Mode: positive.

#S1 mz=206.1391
{moz = 76.0760, intensity = 1000, id = C3H10NO+ / moz = 206.1391, intensity = 677, id = precursor / moz = 188.1285, intensity = 474, id = C9H18NO3+ / moz = 102.0551, intensity = 294, id = C4H8NO2+ (*C(=O)NCCCO) / moz = 170.1178, intensity = 221, id = C9H16NO2+ / moz = 103.0756, intensity = 70, id = C5H11O2+ (*C(O)C(C)(C)CO) / moz = 85.0650, intensity = 60, id = C5H9O+ / moz = 95.0493, intensity = 54, id = C6H7O+ / moz = 84.0446, intensity = 26, id = C4H6NO+ / moz = 188.0708, intensity = 25}
Interpretation: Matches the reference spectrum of Dexpanthenol. Formula C9H19NO4, ion [M+H]+, structure OCC(C)(C)C(O)C(=O)NCCCO. Observed at 109 s.

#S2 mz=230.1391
{moz = 230.1383, intensity = 1000, id = precursor / moz = 130.0501, intensity = 539, id = C5H8NO3+ / moz = 148.0606, intensity = 497, id = C5H10NO4+ (*NC(CCC(=O)O)C(=O)O) / moz = 84.0446, intensity = 359, id = C4H6NO+ / moz = 102.0551, intensity = 260, id = C4H8NO2+ / moz = 83.0858, intensity = 175, id = C6H11+ (*C1CCCCC1) / moz = 184.1333, intensity = 40, id = C10H18NO2+ / moz = 170.1167, intensity = 25 / moz = 170.0813, intensity = 21 / moz = 212.1280, intensity = 20}
Interpretation: [M+H]+ of C11H19NO4; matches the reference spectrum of O=C(O)CCC(NC1CCCCC1)C(=O)O. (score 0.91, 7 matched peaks). Observed at 115 s.

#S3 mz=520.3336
{moz = 89.0599, intensity = 1000, id = C4H9O2+ (*CCOCCO) / moz = 133.0861, intensity = 685, id = C6H13O3+ (*CCOCCOCCO) / moz = 177.1124, intensity = 193, id = C8H17O4+ (*CCOCCOCCOCCO) / moz = 503.3067, intensity = 93, id = C22H47O12+ / moz = 87.0443, intensity = 93, id = C4H7O2+ / moz = 131.0705, intensity = 36, id = C6H11O3+ / moz = 221.1388, intensity = 35, id = C10H21O5+ (*CCOCCOCCOCCOCCO)}
Interpretation: [M+NH4]+ of undecaethylene glycol (C22H46O12); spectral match. OCCOCCOCCOCCOCCOCCOCCOCCOCCOCCOCCO. (Organic oxygen compounds > Organooxygen compounds). Observed at 255 s.

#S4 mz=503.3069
{moz = 89.0599, intensity = 1000, id = C4H9O2+ (*CCOCCO) / moz = 133.0861, intensity = 545, id = C6H13O3+ (*CCOCCOCCO) / moz = 177.1125, intensity = 111, id = C8H17O4+ (*CCOCCOCCOCCO) / moz = 87.0443, intensity = 91, id = C4H7O2+ / moz = 131.0706, intensity = 35, id = C6H11O3+ / moz = 447.3474, intensity = 35}
Interpretation: [M+H]+, C22H46O12, OCCOCCOCCOCCOCCOCCOCCOCCOCCOCCOCCO, undecaethylene glycol [level 2]. (Organic oxygen compounds / Organooxygen compounds). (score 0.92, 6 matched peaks). Observed at 256 s.

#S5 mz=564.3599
{moz = 89.0599, intensity = 1000, id = C4H9O2+ (*CCOCCO) / moz = 133.0861, intensity = 705, id = C6H13O3+ (*CCOCCOCCO) / moz = 177.1124, intensity = 215, id = C8H17O4+ (*CCOCCOCCOCCO) / moz = 87.0443, intensity = 112, id = C4H7O2+ / moz = 547.3333, intensity = 73, id = C24H51O13+ / moz = 221.1388, intensity = 41, id = C10H21O5+ (*CCOCCOCCOCCOCCO) / moz = 131.0706, intensity = 37, id = C6H11O3+ / moz = 175.0968, intensity = 25, id = C8H15O4+}
Interpretation: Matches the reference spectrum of dodecaethylene glycol. Formula C24H50O13, ion [M+NH4]+, structure OCCOCCOCCOCCOCCOCCOCCOCCOCCOCCOCCOCCO. Belongs to Organooxygen compounds. Observed at 266 s.

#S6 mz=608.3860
{moz = 89.0599, intensity = 1000, id = C4H9O2+ / moz = 133.0861, intensity = 684, id = C6H13O3+ / moz = 177.1125, intensity = 196, id = C8H17O4+ / moz = 87.0443, intensity = 128, id = C4H7O2+ / moz = 591.3602, intensity = 54 / moz = 131.0704, intensity = 46 / moz = 221.1387, intensity = 30, id = C10H21O5+ / moz = 175.0969, intensity = 25}
Interpretation: Level 3: C26H54O14 | [M+NH4]+ | HO-PEG13-OH or isomer | OCCOCCOCCOCCOCCOCCOCCOCCOCCOCCOCCOCCOCCO. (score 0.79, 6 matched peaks). Observed at 276 s.

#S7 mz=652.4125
{moz = 89.0598, intensity = 1000, id = C4H9O2+ / moz = 133.0861, intensity = 654, id = C6H13O3+ / moz = 177.1124, intensity = 184, id = C8H17O4+ / moz = 87.0442, intensity = 143, id = C4H7O2+ / moz = 131.0705, intensity = 49, id = C6H11O3+ / moz = 635.3860, intensity = 35, id = C28H59O15+ / moz = 175.0967, intensity = 33, id = C8H15O4+ / moz = 221.1386, intensity = 30, id = C10H21O5+ / moz = 117.0912, intensity = 20, id = C6H13O2+}
Interpretation: Formula C28H58O15, ion [M+NH4]+. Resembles HO-PEG14-OH (OCCOCCOCCOCCOCCOCCOCCOCCOCCOCCOCCOCCOCCOCCO) but not peak for peak; possibly an isomer. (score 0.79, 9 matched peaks). Observed at 284 s.

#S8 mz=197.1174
{moz = 179.1069, intensity = 1000, id = C11H15O2+ / moz = 197.1174, intensity = 892, id = precursor / moz = 135.1169, intensity = 555, id = C10H15+ / moz = 133.1013, intensity = 387, id = C10H13+ / moz = 107.0857, intensity = 369, id = C8H11+ / moz = 161.0963, intensity = 304, id = C11H13O+ / moz = 93.0700, intensity = 106, id = C7H9+ / moz = 105.0701, intensity = 74, id = C8H9+ / moz = 151.1120, intensity = 54, id = C10H15O+ / moz = 119.0857, intensity = 50, id = C9H11+}
Interpretation: [M+H]+, C11H16O3, CC1(C)CC(O)CC2(C)OC(=O)C=C12, Loliolide [level 2]. Belongs to Benzofurans. Observed at 295 s.

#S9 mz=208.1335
{moz = 208.1335, intensity = 1000, id = precursor / moz = 135.0442, intensity = 988, id = C8H7O2+ (*C(=O)c1cccc(CO)c1) / moz = 84.9599, intensity = 136 / moz = 119.0493, intensity = 56, id = C8H7O+ / moz = 143.9970, intensity = 51 / moz = 100.0758, intensity = 37, id = C5H10NO+ (*C(=O)N(CC)CC) / moz = 102.9704, intensity = 27 / moz = 89.0387, intensity = 23, id = C7H5+ / moz = 125.9864, intensity = 20}
Interpretation: Level 2: Hydroxy-DEET | C12H17NO2 | [M+H]+ | CCN(CC)C(=O)c1cccc(CO)c1. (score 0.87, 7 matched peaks). Observed at 306 s.

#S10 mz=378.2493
{moz = 129.0183, intensity = 1000, id = C5H5O4+ / moz = 185.0811, intensity = 775, id = C9H13O4+ / moz = 259.1542, intensity = 139, id = C13H23O5+ / moz = 157.0134, intensity = 68, id = C6H5O5+ / moz = 139.0027, intensity = 49 / moz = 111.0077, intensity = 30, id = C5H3O3+}
Interpretation: [M+NH4]+ of Tributyl citrate (C18H32O7); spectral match. CCCCOC(=O)CC(O)(CC(=O)OCCCC)C(=O)OCCCC. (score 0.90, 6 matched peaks). Observed at 633 s.

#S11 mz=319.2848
{moz = 89.0599, intensity = 1000 / moz = 151.0967, intensity = 288, id = C6H15O4+ / moz = 133.0861, intensity = 183 / moz = 85.1014, intensity = 180, id = C6H13+ / moz = 107.0705, intensity = 51, id = C4H11O3+}
Interpretation: C18H38O4, seen as [M+H]+. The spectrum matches Triethylene Glycol Monododecyl Ether, CCCCCCCCCCCCOCCOCCOCCO (MSI level 2). Chain, branch and double-bond positions are not determined. Observed at 655 s.

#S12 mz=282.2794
{moz = 282.2790, intensity = 1000, id = precursor / moz = 97.1014, intensity = 583, id = C7H13+ / moz = 83.0858, intensity = 570, id = C6H11+ / moz = 247.2421, intensity = 431, id = C18H31+ / moz = 95.0857, intensity = 398, id = C7H11+ / moz = 265.2529, intensity = 364, id = C18H33O+ / moz = 81.0702, intensity = 316, id = C6H9+ / moz = 135.1169, intensity = 305, id = C10H15+ / moz = 111.1170, intensity = 297, id = C8H15+ / moz = 121.1014, intensity = 290, id = C9H13+}
Interpretation: FA 18:1 amide, C18H35NO, [M+H]+ (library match). (fatty acid amide). Observed at 678 s.

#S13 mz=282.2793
{moz = 282.2792, intensity = 1000, id = precursor / moz = 83.0858, intensity = 602, id = C6H11+ / moz = 97.1014, intensity = 568, id = C7H13+ / moz = 247.2424, intensity = 472, id = C18H31+ / moz = 95.0857, intensity = 424, id = C7H11+ / moz = 265.2529, intensity = 404, id = C18H33O+ / moz = 135.1170, intensity = 373, id = C10H15+ / moz = 81.0702, intensity = 347, id = C6H9+ / moz = 111.1170, intensity = 297, id = C8H15+ / moz = 121.1014, intensity = 294, id = C9H13+}
Interpretation: [M+H]+ of FA 18:1 amide, C18H35NO; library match, given at the level the spectrum supports. Observed at 703 s.

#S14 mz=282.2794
{moz = 282.2788, intensity = 1000, id = precursor / moz = 83.0858, intensity = 487, id = C6H11+ / moz = 97.1013, intensity = 454, id = C7H13+ / moz = 247.2424, intensity = 395, id = C18H31+ / moz = 95.0856, intensity = 344, id = C7H11+ / moz = 265.2531, intensity = 308, id = C18H33O+ / moz = 135.1171, intensity = 287, id = C10H15+ / moz = 81.0701, intensity = 276, id = C6H9+ / moz = 109.1013, intensity = 245, id = C8H13+ / moz = 111.1169, intensity = 232, id = C8H15+}
Interpretation: C18H35NO, seen as [M+H]+: FA 18:1 amide. Observed at 709 s.

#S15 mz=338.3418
{moz = 338.3416, intensity = 1000, id = precursor / moz = 83.0858, intensity = 695, id = C6H11+ / moz = 97.1013, intensity = 654, id = C7H13+ / moz = 321.3153, intensity = 546, id = C22H41O+ / moz = 95.0856, intensity = 463, id = C7H11+ / moz = 303.3044, intensity = 417, id = C22H39+ / moz = 81.0701, intensity = 414, id = C6H9+ / moz = 135.1170, intensity = 381, id = C10H15+ / moz = 109.1013, intensity = 333, id = C8H13+ / moz = 111.1169, intensity = 327, id = C8H15+}
Interpretation: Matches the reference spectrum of FA 22:1 amide: C22H43NO, ion [M+H]+. (fatty acid amide). Observed at 745 s.

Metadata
Source given for the study: environmental samples
Instrument: Q Exactive
This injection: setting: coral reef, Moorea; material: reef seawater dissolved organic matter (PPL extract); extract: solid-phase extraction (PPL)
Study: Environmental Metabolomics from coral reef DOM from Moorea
